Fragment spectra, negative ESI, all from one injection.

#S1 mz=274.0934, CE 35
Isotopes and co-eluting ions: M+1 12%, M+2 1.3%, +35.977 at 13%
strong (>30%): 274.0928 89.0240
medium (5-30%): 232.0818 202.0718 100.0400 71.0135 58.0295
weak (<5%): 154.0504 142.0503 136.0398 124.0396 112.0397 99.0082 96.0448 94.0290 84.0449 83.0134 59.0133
Composition C11H16NO7-; not identified further. Possibly formed in the source. RT 2.6 min.
Assigned peaks: 58.0295: C2H4NO-; 71.0135: C3H3O2-; 89.0240: C3H5O3-; 100.0400: C4H6NO2-; 112.0397: C5H6NO2-; 202.0718: C8H12NO5-; 232.0818: C9H14NO6-; 274.0928: C11H16NO7- precursor

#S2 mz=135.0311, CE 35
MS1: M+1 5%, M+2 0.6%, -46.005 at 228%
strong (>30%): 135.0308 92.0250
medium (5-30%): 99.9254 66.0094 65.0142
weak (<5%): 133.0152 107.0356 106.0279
Composition C5H3N4O-; not identified further. Class: Imidazopyrimidines. RT 2.5 min.
Assigned peaks: 65.0142: C3HN2-; 92.0250: C4H2N3-; 135.0308: C5H3N4O- precursor

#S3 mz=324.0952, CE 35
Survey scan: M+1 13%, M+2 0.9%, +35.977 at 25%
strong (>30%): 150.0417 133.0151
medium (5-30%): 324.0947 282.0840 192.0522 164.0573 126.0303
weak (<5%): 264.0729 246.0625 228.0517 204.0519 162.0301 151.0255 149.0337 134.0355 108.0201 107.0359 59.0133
Composition C12H14N5O6-; not identified further. Class: Purine nucleosides. RT 2.6 min.
Assigned peaks: 108.0201: C4H2N3O-; 126.0303: C4H4N3O2-; 134.0355: C6H4N3O-; 150.0417: C5H4N5O-; 164.0573: C6H6N5O-; 192.0522: C7H6N5O2-; 204.0519: C8H6N5O2-; 282.0840: C10H12N5O5-; 324.0947: C12H14N5O6- precursor

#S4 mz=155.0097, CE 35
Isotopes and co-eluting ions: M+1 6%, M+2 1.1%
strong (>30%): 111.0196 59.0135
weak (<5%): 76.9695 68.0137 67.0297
Composition C5H3N2O4-; not identified further. RT 2.6 min.
Assigned peaks: 59.0135: C2H3O2-; 111.0196: C4H3N2O2-

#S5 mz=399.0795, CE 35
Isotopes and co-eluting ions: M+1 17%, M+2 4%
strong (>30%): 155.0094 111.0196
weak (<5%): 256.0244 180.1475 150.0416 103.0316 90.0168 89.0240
Formula C14H16N4O10 ([M-H]-), rings plus double bonds: 9. No structure assigned. RT 2.6 min.
Assigned peaks: 111.0196: C4H3N2O2-; 155.0094: C5H3N2O4-

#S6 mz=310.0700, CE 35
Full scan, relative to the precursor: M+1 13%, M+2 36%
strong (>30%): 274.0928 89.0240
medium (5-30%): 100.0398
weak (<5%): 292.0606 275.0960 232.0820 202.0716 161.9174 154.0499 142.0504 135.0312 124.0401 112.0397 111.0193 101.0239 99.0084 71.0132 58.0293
C11H17ClNO7-; most likely C11H17NO7 as [M+Cl]-. No structure assigned. RT 2.6 min.
Ranked candidates for C11H17NO7 [M+Cl]-: CC(O)=NC1C2OCC(O2)C(O)C1OC(C)C(=O)O (0.48); CC(=O)NC1C2COC(O2)C(O)C1OC(C)C(=O)O (0.03); other (0.49)
Assigned peaks: 71.0132: C3H3O2-; 89.0240: C3H5O3-; 100.0398: C4H6NO2-; 232.0820: C9H14NO6-; 274.0928: C11H16NO7-

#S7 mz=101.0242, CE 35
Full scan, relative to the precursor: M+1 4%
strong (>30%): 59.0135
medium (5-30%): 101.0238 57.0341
C4H5O3-; most likely C4H6O3 as [M-H]-. No structure assigned. RT 2.6 min.
Ranked candidates for C4H6O3 [M-H]-: 3-hydroxybut-3-enoic Acid, C=C(O)CC(=O)O (0.13); other (0.87)
Assigned peaks: 57.0341: C3H5O-; 59.0135: C2H3O2-; 101.0238: C4H5O3- precursor

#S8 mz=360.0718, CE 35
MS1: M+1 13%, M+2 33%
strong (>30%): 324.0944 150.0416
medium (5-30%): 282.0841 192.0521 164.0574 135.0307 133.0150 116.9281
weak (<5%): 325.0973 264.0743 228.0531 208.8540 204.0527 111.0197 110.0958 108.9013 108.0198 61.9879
C12H15ClN5O6-; most likely C12H15N5O6 as [M+Cl]-. No structure assigned. Class: Purine nucleosides. RT 2.6 min.
Ranked candidates for C12H15N5O6 [M+Cl]-: CC(=O)OCC1OC(n2cnc3c(=O)[nH]c(N)nc32)C(O)C1O (0.18); CC(=O)Nc1nc2c(ncn2C2OC(CO)C(O)C2O)c(=O)[nH]1 (0.06); other (0.76)
Assigned peaks: 135.0307: C5H3N4O-; 150.0416: C5H4N5O-; 164.0574: C6H6N5O-; 192.0521: C7H6N5O2-; 204.0527: C8H6N5O2-; 282.0841: C10H12N5O5-; 324.0944: C12H14N5O6-

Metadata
Species: Vibrio cholerae
Mass spectrometer: Thermo Fusion Orbitrap
Study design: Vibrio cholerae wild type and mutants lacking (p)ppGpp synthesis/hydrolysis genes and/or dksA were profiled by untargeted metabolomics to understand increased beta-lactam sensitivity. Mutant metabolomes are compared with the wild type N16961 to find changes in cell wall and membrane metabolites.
Genotype: wild type
Strain: N16961 background
Method: hilic neg
Material: bacterial cells
Sample: sample source: Bacterial origin
Data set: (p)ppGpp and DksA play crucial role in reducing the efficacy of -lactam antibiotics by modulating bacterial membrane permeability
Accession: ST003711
